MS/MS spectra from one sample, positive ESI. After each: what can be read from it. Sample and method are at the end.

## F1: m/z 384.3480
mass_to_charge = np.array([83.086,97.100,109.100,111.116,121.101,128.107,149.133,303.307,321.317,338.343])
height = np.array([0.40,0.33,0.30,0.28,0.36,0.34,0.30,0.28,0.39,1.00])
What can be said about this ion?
Likely formula C23H45NO3 ([M+H]+, ion C23H46NO3+). tR 8.5 min.
Fragment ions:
83.086: C6H11+
97.100: C7H13+
109.100: C8H13+
111.116: C8H15+
121.101: C9H13+
128.107: C7H14NO+
149.133: C11H17+
338.343: C22H44NO+ loss of CH2O2
Ranked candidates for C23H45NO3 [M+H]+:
N-Stearoyl valine, CCCCCCCCCCCCCCCCCC(=O)NC(C(=O)O)C(C)C (7%)
23-amino-23-oxotricosanoic acid, NC(=O)CCCCCCCCCCCCCCCCCCCCCC(=O)O (3%)
none of these (90%)

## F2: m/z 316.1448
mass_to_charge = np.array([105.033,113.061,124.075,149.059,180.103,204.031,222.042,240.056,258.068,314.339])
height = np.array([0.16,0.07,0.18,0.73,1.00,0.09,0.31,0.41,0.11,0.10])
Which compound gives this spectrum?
Unknown. tR 5.3 min.

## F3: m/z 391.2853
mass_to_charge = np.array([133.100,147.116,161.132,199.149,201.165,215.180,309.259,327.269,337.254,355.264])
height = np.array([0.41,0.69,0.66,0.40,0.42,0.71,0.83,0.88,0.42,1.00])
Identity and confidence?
C24H38O4, seen as [M+H]+. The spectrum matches 12-Ketolithocholic acid, CC(CCC(=O)O)C1CCC2C3CCC4CC(O)CCC4(C)C3CC(=O)C12C (MSI level 2). No standard was run, so an isomer is possible. Belongs to Lipids and lipid-like molecules > Steroids and steroid derivatives. tR 5.5 min.
Fragment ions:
133.100: C10H13+
147.116: C11H15+
161.132: C12H17+
199.149: C15H19+ loss of C9H20O4
201.165: C15H21+ loss of C9H18O4
215.180: C16H23+ loss of C8H16O4
309.259: C23H33+ loss of CH6O4
327.269: C23H35O+ loss of CH2O2 + H2O
355.264: C24H35O2+ loss of 2 H2O

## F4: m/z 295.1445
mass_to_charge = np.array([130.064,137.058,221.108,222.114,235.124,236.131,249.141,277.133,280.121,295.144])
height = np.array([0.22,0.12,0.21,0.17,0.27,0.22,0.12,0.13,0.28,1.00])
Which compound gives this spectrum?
Ion formula C18H19N2O2+; adduct and structure open. Class: Indoles and derivatives. tR 5.1 min.
Fragment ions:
221.108: C15H13N2+ loss of C3H6O2
222.114: C15H14N2+•
235.124: C16H15N2+ loss of C2H4O2
236.131: C16H16N2+•
277.133: C18H17N2O+ loss of H2O
280.121: C17H16N2O2+•
295.144: precursor

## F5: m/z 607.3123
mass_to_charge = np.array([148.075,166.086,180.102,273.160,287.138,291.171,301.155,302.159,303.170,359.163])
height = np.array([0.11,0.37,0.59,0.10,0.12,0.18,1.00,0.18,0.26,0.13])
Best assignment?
Likely formula C33H42N4O7 ([M+H]+, ion C33H43N4O7+). Class: Tetrapyrroles and derivatives. tR 4.9 min.
Fragment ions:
148.075: C9H10NO+
166.086: C9H12NO2+
273.160: C16H21N2O2+
287.138: C16H19N2O3+
291.171: C16H23N2O3+
301.155: C17H21N2O3+
303.170: C17H23N2O3+
359.163: C24H23O3+

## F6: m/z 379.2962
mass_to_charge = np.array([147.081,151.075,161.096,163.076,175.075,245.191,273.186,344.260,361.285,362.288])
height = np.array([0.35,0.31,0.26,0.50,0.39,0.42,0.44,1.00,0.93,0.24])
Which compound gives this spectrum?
Ion formula probably C22H39N2O3+. tR 4.8 min.
Fragment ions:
147.081: C10H11O+
151.075: C9H11O2+
161.096: C11H13O+
163.076: C10H11O2+
175.075: C11H11O2+
245.191: C17H25O+ loss of C5H14N2O2
344.260: C22H34NO2+ loss of H2O + NH3
361.285: C22H37N2O2+ loss of H2O

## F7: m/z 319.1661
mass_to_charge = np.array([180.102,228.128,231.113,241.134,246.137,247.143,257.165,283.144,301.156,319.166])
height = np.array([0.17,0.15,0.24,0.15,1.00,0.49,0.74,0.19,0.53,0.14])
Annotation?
Likely formula C17H22N2O4 ([M+H]+, ion C17H23N2O4+). tR 3.5 min.
Fragment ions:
231.113: C13H15N2O2+ loss of C4H8O2
241.134: C15H17N2O+ loss of C2H6O3
246.137: C14H18N2O2+•
257.165: C16H21N2O+ loss of CH2O3
283.144: C17H19N2O2+ loss of 2 H2O
301.156: C17H21N2O3+ loss of H2O
319.166: precursor

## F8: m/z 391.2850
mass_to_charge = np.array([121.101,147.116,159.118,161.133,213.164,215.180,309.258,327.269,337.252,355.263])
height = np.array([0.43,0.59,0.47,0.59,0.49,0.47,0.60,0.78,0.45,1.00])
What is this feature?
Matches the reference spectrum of 12-Ketolithocholic acid. Formula C24H38O4, ion [M+H]+, structure CC(CCC(=O)O)C1CCC2C3CCC4CC(O)CCC4(C)C3CC(=O)C12C. Class: Lipids and lipid-like molecules > Steroids and steroid derivatives. tR 5.5 min.
Fragment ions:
121.101: C9H13+
147.116: C11H15+
161.133: C12H17+
213.164: C16H21+ loss of C8H18O4
215.180: C16H23+ loss of C8H16O4
309.258: C23H33+ loss of CH6O4
327.269: C23H35O+ loss of CH2O2 + H2O
337.252: C24H33O+ loss of 3 H2O
355.263: C24H35O2+ loss of 2 H2O

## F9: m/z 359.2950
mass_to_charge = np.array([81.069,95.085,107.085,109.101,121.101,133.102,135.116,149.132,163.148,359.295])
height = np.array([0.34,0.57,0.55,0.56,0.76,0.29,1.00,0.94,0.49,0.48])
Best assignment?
Ion formula C24H39O2+; adduct and structure open. Class: Steroids and steroid derivatives. tR 6.9 min.
Fragment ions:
81.069: C6H9+
95.085: C7H11+
107.085: C8H11+
109.101: C8H13+
121.101: C9H13+
133.102: C10H13+
135.116: C10H15+
149.132: C11H17+
163.148: C12H19+ loss of C12H20O2
359.295: precursor

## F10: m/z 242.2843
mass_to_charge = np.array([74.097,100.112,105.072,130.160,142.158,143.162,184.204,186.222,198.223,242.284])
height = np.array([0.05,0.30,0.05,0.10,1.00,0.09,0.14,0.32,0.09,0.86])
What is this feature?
C16H36N, seen as [M]+; assigned to Tetrabutylammonium, CCCC[N+](CCCC)(CCCC)CCCC. Class: Organonitrogen compounds. tR 12.2 min.
Fragment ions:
74.097: C4H12N+ loss of C12H24
100.112: C6H14N+ loss of C10H22
130.160: C8H20N+ loss of C8H16
142.158: C9H20N+ loss of C7H16
186.222: C12H28N+ loss of C4H8
242.284: precursor
Ranked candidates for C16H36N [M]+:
Tetrabutylammonium, CCCC[N+](CCCC)(CCCC)CCCC (96%)
none of these (4%)

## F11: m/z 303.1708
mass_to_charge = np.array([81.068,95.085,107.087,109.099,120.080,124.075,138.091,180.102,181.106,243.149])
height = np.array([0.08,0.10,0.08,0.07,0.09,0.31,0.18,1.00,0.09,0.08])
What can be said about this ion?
Ion formula C17H23N2O3+; adduct and structure open. tR 5.4 min.
Fragment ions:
95.085: C7H11+
124.075: C7H10NO+ loss of C10H13NO2
138.091: C8H12NO+ loss of C9H11NO2
243.149: C15H19N2O+ loss of C2H4O2

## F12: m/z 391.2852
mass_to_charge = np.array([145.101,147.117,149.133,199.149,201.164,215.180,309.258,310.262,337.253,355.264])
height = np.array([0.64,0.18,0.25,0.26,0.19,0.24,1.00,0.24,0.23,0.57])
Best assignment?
[M+H]+, C24H38O4, CC(CCC(=O)O)C1CCC2C3CCC4CC(O)CCC4(C)C3CC(=O)C12C, 12-Ketolithocholic acid [level 2]. Belongs to Lipids and lipid-like molecules > Steroids and steroid derivatives. tR 5.7 min.
Fragment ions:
145.101: C11H13+
147.117: C11H15+
149.133: C11H17+
199.149: C15H19+ loss of C9H20O4
201.164: C15H21+ loss of C9H18O4
215.180: C16H23+ loss of C8H16O4
309.258: C23H33+ loss of CH6O4
337.253: C24H33O+ loss of 3 H2O
355.264: C24H35O2+ loss of 2 H2O

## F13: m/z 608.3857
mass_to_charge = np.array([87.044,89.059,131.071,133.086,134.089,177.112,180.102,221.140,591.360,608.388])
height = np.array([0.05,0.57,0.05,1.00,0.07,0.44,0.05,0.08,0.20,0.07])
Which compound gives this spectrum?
Level 3: C26H54O14 | [M+NH4]+ | HO-PEG13-OH or isomer | OCCOCCOCCOCCOCCOCCOCCOCCOCCOCCOCCOCCOCCO. tR 3.4 min.
Fragment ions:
87.044: C4H7O2+
89.059: C4H9O2+
133.086: C6H13O3+
177.112: C8H17O4+
608.388: precursor

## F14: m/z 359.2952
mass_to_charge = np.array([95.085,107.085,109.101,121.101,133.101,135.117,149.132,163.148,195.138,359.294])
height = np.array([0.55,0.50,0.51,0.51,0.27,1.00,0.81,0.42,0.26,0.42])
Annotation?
Ion formula C24H39O2+; adduct and structure open. Class: Steroids and steroid derivatives. tR 6.9 min.
Fragment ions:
95.085: C7H11+
107.085: C8H11+
109.101: C8H13+
121.101: C9H13+
133.101: C10H13+
135.117: C10H15+
149.132: C11H17+
163.148: C12H19+ loss of C12H20O2
195.138: C12H19O2+ loss of C12H20
359.294: precursor

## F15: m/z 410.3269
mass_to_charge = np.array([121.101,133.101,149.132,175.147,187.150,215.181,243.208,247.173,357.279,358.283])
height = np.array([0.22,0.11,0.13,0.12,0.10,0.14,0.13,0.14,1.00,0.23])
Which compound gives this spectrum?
Ion formula C24H44NO4+; adduct and structure open. Class: Steroids and steroid derivatives. tR 6.2 min.
Fragment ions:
121.101: C9H13+
133.101: C10H13+
149.132: C11H17+
175.147: C13H19+
357.279: C24H37O2+ loss of 2 H2O + NH3
Ranked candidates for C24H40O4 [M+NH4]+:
Hyodeoxycholic acid, CC(CCC(=O)O)C1CCC2C3CC(O)C4CC(O)CCC4(C)C3CCC12C (7%)
Isodeoxycholic acid, CC(CCC(=O)O)C1CCC2C3C(O)CC4CCCCC4(C)C3CC(O)C12C (4%)
Avideoxycholic acid, CC(CCC(=O)O)C1C(O)CC2C3CCC4CC(O)CCC4(C)C3CCC21C (4%)
Deoxycholic acid, CC(CCC(=O)O)C1CCC2C3CCC4CC(O)CCC4(C)C3CC(O)C12C (3%)
none of these (82%)

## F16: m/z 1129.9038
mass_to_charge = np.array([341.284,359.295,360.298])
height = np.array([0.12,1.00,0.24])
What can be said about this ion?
Unassigned. tR 7.0 min.

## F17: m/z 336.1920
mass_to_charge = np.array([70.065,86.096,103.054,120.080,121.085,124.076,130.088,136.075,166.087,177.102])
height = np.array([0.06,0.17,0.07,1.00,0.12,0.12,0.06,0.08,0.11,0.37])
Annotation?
Likely formula C17H25N3O4 ([M+H]+, ion C17H26N3O4+). tR 3.2 min.
Fragment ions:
70.065: C4H8N+
86.096: C5H12N+
103.054: C8H7+
124.076: C7H10NO+
136.075: C8H10NO+
177.102: C10H13N2O+ loss of C7H13NO3
Ranked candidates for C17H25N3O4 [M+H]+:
Gly-Phe-Leu, CC(C)CC(NC(=O)C(Cc1ccccc1)NC(=O)CN)C(=O)O (8%)
Gly-Leu-Phe, CC(C)CC(NC(=O)CN)C(=O)NC(Cc1ccccc1)C(=O)O (7%)
Gly-Phe-Ile, CCC(C)C(NC(=O)C(Cc1ccccc1)NC(=O)CN)C(=O)O (6%)
Phe-Gly-Ile, CCC(C)C(NC(=O)CNC(=O)C(N)Cc1ccccc1)C(=O)O (4%)
none of these (75%)

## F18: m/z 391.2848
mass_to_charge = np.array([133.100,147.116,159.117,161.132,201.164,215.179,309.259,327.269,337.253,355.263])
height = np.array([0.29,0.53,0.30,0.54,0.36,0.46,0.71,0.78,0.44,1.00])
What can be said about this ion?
[M+H]+ of 12-Ketolithocholic acid (C24H38O4); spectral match. CC(CCC(=O)O)C1CCC2C3CCC4CC(O)CCC4(C)C3CC(=O)C12C Stereochemistry is not determined. (Steroids and steroid derivatives). tR 5.5 min.
Fragment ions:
133.100: C10H13+
147.116: C11H15+
159.117: C12H15+
161.132: C12H17+
201.164: C15H21+ loss of C9H18O4
215.179: C16H23+ loss of C8H16O4
309.259: C23H33+ loss of CH6O4
327.269: C23H35O+ loss of CH2O2 + H2O
337.253: C24H33O+ loss of 3 H2O
355.263: C24H35O2+ loss of 2 H2O

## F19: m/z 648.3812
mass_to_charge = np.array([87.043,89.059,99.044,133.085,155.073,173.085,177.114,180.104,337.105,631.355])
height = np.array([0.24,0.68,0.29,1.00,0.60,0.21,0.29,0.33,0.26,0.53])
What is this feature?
Ion formula C28H58NO15+; adduct and structure open. tR 3.4 min.
Fragment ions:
87.043: C4H7O2+
89.059: C4H9O2+
99.044: C5H7O2+
133.085: C6H13O3+
155.073: C11H9N+•
177.114: C11H15NO+•
337.105: C20H17O5+
631.355: C28H55O15+ loss of NH3

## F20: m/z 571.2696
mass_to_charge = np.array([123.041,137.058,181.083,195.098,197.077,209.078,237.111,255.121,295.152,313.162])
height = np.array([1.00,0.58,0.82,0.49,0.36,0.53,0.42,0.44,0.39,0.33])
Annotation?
Unknown. tR 12.0 min.

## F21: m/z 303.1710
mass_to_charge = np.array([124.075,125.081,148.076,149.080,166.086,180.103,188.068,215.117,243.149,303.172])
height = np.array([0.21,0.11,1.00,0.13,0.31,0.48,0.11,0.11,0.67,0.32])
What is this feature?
Likely formula C17H22N2O3 ([M+H]+, ion C17H23N2O3+). tR 4.8 min.
Fragment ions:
124.075: C7H10NO+ loss of C10H13NO2
148.076: C9H10NO+ loss of C8H13NO2
166.086: C9H12NO2+ loss of C8H11NO
215.117: C13H15N2O+ loss of C4H8O2
243.149: C15H19N2O+ loss of C2H4O2
303.172: precursor
Ranked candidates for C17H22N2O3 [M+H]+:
CCC1=C(C)C(=O)NC1=Cc1[nH]c(C)c(CCC(=O)O)c1C (16%)
C=CC1=C(C)C(Cc2[nH]cc(CCC(=O)OC)c2C)NC1=O (4%)
CCC1=C(C)C(=O)NC1=Cc1[nH]c(C)c(CC(=O)OC)c1C (3%)
CC=C1C(=Cc2[nH]cc(CCC(=O)OC)c2C)NC(=O)C1C (3%)
none of these (74%)

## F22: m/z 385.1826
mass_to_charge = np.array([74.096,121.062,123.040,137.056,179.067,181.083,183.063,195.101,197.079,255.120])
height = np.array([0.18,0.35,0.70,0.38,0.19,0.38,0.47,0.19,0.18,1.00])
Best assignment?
Not annotated. tR 11.7 min.

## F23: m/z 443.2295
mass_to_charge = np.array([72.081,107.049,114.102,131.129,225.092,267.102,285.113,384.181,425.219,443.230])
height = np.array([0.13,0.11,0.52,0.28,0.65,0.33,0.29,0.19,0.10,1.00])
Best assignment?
Likely formula C23H30N4O5 ([M+H]+, ion C23H31N4O5+). tR 3.4 min.
Fragment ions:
72.081: C4H10N+
107.049: C7H7O+
114.102: C5H12N3+
131.129: C5H15N4+
225.092: C15H13O2+
267.102: C17H15O3+ loss of C6H16N4O2
285.113: C17H17O4+ loss of C6H14N4O
384.181: C22H26NO5+ loss of CH5N3
425.219: C23H29N4O4+ loss of H2O
443.230: precursor

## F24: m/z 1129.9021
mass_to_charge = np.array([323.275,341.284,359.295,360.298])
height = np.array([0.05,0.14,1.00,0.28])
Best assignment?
No annotation. tR 7.0 min.

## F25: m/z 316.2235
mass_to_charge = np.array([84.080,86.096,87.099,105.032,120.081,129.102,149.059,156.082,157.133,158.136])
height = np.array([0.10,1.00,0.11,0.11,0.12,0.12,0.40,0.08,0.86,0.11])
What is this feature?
Likely formula C15H29N3O4 ([M+H]+, ion C15H30N3O4+). tR 3.0 min.
Fragment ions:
84.080: C5H10N+
86.096: C5H12N+
105.032: C5H3N3+•
129.102: C6H13N2O+ loss of C9H17NO3
149.059: C9H9O2+ loss of C6H21N3O2
157.133: C8H17N2O+ loss of C7H13NO3
Ranked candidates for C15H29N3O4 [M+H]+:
Ala-Leu-Leu, CC(C)CC(NC(=O)C(CC(C)C)NC(=O)C(C)N)C(=O)O (12%)
Ala-Leu-Ile, CCC(C)C(NC(=O)C(CC(C)C)NC(=O)C(C)N)C(=O)O (5%)
Ala-Ile-Ile, CCC(C)C(NC(=O)C(NC(=O)C(C)N)C(C)CC)C(=O)O (4%)
Ala-Ile-Leu, CCC(C)C(NC(=O)C(C)N)C(=O)NC(CC(C)C)C(=O)O (4%)
none of these (75%)

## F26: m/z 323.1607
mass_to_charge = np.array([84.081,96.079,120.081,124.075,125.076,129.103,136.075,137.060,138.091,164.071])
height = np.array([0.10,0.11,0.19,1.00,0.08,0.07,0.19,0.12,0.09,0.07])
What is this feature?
Ion formula C16H23N2O5+; adduct and structure open. tR 2.9 min.
Fragment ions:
84.081: C5H10N+
124.075: C7H10NO+ loss of C9H13NO4
129.103: C6H13N2O+ loss of C10H10O4
136.075: C8H10NO+ loss of C8H13NO4
137.060: C8H9O2+ loss of C8H14N2O3
138.091: C8H12NO+ loss of C8H11NO4
164.071: C9H10NO2+ loss of C7H13NO3

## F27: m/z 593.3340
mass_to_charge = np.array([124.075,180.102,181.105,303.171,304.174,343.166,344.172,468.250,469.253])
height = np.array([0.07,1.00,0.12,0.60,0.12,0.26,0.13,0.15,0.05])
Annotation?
Likely formula C33H44N4O6 ([M+H]+, ion C33H45N4O6+). Class: Tetrapyrroles and derivatives. tR 5.3 min.
Fragment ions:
124.075: C7H10NO+
303.171: C17H23N2O3+
343.166: C19H23N2O4+
344.172: C19H24N2O4+•
468.250: C26H34N3O5+ loss of C7H11NO
Ranked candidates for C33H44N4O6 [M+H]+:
Urobilinogen, CCC1=C(C)C(Cc2[nH]c(Cc3[nH]c(CC4NC(=O)C(C)=C4CC)c(C)c3CCC(=O)O)c(CCC(=O)O)c2C)NC1=O (47%)
CCC1=C(C)C(Cc2[nH]c(Cc3[nH]c(CC4NC(=O)C(CC)=C4C)c(C)c3CCC(=O)O)c(CCC(=O)O)c2C)NC1=O (14%)
none of these (39%)

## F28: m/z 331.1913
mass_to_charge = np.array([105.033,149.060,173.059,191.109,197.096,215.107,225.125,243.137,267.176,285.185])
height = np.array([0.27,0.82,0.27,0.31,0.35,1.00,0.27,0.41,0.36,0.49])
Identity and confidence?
Level 3: C20H26O4 | [M+H]+ | carnosol or isomer | CC(C)c1cc2c(c(O)c1O)C13CCCC(C)(C)C1CC2OC3=O. Belongs to Prenol lipids. tR 6.1 min.
Fragment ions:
149.060: C9H9O2+ loss of C11H18O2
173.059: C11H9O2+ loss of C9H18O2
197.096: C14H13O+ loss of C6H14O3
215.107: C14H15O2+ loss of C6H12O2
243.137: C16H19O2+ loss of C4H8O2
285.185: C19H25O2+ loss of CH2O2

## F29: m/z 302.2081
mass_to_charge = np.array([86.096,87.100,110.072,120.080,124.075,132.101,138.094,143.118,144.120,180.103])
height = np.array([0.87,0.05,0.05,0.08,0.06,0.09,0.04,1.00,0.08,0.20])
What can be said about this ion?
Likely formula C14H27N3O4 ([M+H]+, ion C14H28N3O4+). tR 3.1 min.
Fragment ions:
86.096: C5H12N+
110.072: C5H8N3+ loss of C9H20O4
124.075: C7H10NO+ loss of C7H18N2O3
132.101: C6H14NO2+ loss of C8H14N2O2
143.118: C7H15N2O+ loss of C7H13NO3
Ranked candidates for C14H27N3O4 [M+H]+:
Gly-Ile-Ile, CCC(C)C(NC(=O)C(NC(=O)CN)C(C)CC)C(=O)O (7%)
Gly-Leu-Ile, CCC(C)C(NC(=O)C(CC(C)C)NC(=O)CN)C(=O)O (4%)
Gly-Ile-Leu, CCC(C)C(NC(=O)CN)C(=O)NC(CC(C)C)C(=O)O (3%)
none of these (86%)

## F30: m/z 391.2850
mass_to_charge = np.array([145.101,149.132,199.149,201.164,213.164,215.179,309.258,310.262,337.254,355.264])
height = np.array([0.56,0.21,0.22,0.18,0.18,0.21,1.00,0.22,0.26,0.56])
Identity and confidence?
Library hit: 12-Ketolithocholic acid; C24H38O4; [M+H]+; CC(CCC(=O)O)C1CCC2C3CCC4CC(O)CCC4(C)C3CC(=O)C12C. Isomers are not excluded. Compound class: Lipids and lipid-like molecules / Steroids and steroid derivatives. tR 5.7 min.
Fragment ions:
145.101: C11H13+
149.132: C11H17+
199.149: C15H19+ loss of C9H20O4
201.164: C15H21+ loss of C9H18O4
213.164: C16H21+ loss of C8H18O4
215.179: C16H23+ loss of C8H16O4
309.258: C23H33+ loss of CH6O4
337.254: C24H33O+ loss of 3 H2O
355.264: C24H35O2+ loss of 2 H2O

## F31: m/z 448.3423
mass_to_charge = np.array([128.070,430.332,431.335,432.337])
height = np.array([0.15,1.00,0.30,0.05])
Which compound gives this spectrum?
Ion formula C27H46NO4+; adduct and structure open. Class: Steroids and steroid derivatives. tR 4.3 min.
Fragment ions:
128.070: C6H10NO2+
430.332: C27H44NO3+ loss of H2O

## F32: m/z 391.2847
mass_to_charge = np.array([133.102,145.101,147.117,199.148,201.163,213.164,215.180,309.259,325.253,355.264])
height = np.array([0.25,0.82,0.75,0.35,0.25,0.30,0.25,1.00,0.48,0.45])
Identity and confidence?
[M+H]+ of C24H38O4. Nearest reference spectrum 12-Ketolithocholic acid, CC(CCC(=O)O)C1CCC2C3CCC4CC(O)CCC4(C)C3CC(=O)C12C; the fit is partial, so an isomer is as likely. Compound class: Lipids and lipid-like molecules > Steroids and steroid derivatives. tR 5.7 min.
Fragment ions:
133.102: C10H13+
145.101: C11H13+
147.117: C11H15+
199.148: C15H19+ loss of C9H20O4
201.163: C15H21+ loss of C9H18O4
213.164: C16H21+ loss of C8H18O4
215.180: C16H23+ loss of C8H16O4
309.259: C23H33+ loss of CH6O4
355.264: C24H35O2+ loss of 2 H2O

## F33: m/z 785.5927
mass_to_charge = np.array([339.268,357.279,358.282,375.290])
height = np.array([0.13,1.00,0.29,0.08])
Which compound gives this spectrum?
Ion formula C48H81O8+; adduct and structure open. Class: Steroids and steroid derivatives. tR 5.6 min.
Fragment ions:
339.268: C24H35O+
357.279: C24H37O2+
375.290: C24H39O3+
Ranked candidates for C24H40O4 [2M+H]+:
Deoxycholic acid, CC(CCC(=O)O)C1CCC2C3CCC4CC(O)CCC4(C)C3CC(O)C12C (30%)
ChenoDeoxyCholic acid, CC(CCC(=O)O)C1CCC2C3C(O)CC4CC(O)CCC4(C)C3CCC12C (13%)
Hyodeoxycholic acid, CC(CCC(=O)O)C1CCC2C3CC(O)C4CC(O)CCC4(C)C3CCC12C (5%)
CC(CCC(=O)O)C1CCC2C3CCC4CC(O)CCC4(C)C3C(O)CC12C (4%)
1beta,3alpha-Dihydroxy-5beta-cholan-24-oic Acid, CC(CCC(=O)O)C1CCC2C3CCC4CC(O)CC(O)C4(C)C3CCC12C (3%)
none of these (45%)

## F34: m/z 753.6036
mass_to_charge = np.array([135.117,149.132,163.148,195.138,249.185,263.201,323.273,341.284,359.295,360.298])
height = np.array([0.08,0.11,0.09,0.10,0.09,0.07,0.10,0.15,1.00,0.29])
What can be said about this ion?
Ion formula C48H81O6+; adduct and structure open. Class: Steroids and steroid derivatives. tR 6.9 min.
Fragment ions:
135.117: C10H15+
149.132: C11H17+
163.148: C12H19+
195.138: C12H19O2+
249.185: C16H25O2+
263.201: C17H27O2+
323.273: C24H35+
341.284: C24H37O+
359.295: C24H39O2+

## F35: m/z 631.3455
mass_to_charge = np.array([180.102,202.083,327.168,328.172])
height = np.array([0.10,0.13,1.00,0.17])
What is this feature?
No confident match or formula. tR 4.3 min.

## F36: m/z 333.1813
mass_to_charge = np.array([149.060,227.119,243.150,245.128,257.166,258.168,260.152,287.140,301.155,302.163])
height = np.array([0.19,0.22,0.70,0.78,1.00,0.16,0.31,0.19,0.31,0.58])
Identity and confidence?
Likely formula C18H24N2O4 ([M+H]+, ion C18H25N2O4+). tR 4.2 min.
Fragment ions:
149.060: C9H9O2+ loss of C9H16N2O2
243.150: C15H19N2O+ loss of C3H6O3
245.128: C14H17N2O2+ loss of C4H8O2
257.166: C16H21N2O+ loss of C2H4O3
260.152: C15H20N2O2+•
287.140: C16H19N2O3+ loss of C2H6O
301.155: C17H21N2O3+ loss of CH4O
302.163: C17H22N2O3+•

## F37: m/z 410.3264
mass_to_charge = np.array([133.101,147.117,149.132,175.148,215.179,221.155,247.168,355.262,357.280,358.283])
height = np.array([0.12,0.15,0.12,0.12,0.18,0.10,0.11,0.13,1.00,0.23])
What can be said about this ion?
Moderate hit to Deoxycholic acid, CC(CCC(=O)O)C1CCC2C3CCC4CC(O)CCC4(C)C3CC(O)C12C; C24H40O4 as [M+NH4]+. The formula is firmer than the structure. Could also be ChenoDeoxyCholic acid (CC(CCC(=O)O)C1CCC2C3C(O)CC4CC(O)CCC4(C)C3CCC12C). Belongs to Steroids and steroid derivatives. tR 6.0 min.
Fragment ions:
133.101: C10H13+
147.117: C11H15+
149.132: C11H17+
175.148: C13H19+
215.179: C16H23+ loss of C8H21NO4
357.280: C24H37O2+ loss of 2 H2O + NH3

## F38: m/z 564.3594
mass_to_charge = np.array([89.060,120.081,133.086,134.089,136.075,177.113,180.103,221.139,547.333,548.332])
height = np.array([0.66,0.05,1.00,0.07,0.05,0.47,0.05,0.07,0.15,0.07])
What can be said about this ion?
Formula C24H50O13, ion [M+NH4]+. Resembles dodecaethylene glycol (OCCOCCOCCOCCOCCOCCOCCOCCOCCOCCOCCOCCO) but not peak for peak; possibly an isomer. Class: Organic oxygen compounds > Organooxygen compounds. tR 3.3 min.
Fragment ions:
89.060: C4H9O2+
133.086: C6H13O3+
177.113: C8H17O4+
221.139: C10H21O5+
547.333: C24H51O13+ loss of NH3

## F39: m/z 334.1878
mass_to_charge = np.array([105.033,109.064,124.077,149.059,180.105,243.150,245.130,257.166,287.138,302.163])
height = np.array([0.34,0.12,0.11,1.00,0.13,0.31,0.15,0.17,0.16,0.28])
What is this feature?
Unassigned. tR 4.4 min.

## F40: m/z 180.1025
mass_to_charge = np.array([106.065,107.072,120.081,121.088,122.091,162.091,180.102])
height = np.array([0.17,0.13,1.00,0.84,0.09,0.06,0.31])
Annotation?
Ion formula C10H14NO2+; adduct and structure open. Class: Pyridines and derivatives. tR 4.2 min.
Fragment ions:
106.065: C7H8N+ loss of C3H6O2
121.088: C8H11N+•
162.091: C10H12NO+ loss of H2O

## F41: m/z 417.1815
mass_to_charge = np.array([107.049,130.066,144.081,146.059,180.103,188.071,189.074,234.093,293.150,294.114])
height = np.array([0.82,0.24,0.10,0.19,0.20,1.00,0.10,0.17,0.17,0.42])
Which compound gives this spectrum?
Likely formula C25H24N2O4 ([M+H]+, ion C25H25N2O4+). tR 3.9 min.
Fragment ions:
107.049: C7H7O+
130.066: C9H8N+
144.081: C10H10N+
146.059: C9H8NO+
188.071: C11H10NO2+
294.114: C18H16NO3+ loss of C7H9NO

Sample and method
Organism or sample type: Homo sapiens
Instrument: maXis
Preparation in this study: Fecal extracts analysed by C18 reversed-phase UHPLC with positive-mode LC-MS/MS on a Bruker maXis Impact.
This injection: treatment: baseline before ketone supplementation; time: baseline; method: C18 RP-UHPLC, positive mode, Bruker maXis Impact; material: feces
Data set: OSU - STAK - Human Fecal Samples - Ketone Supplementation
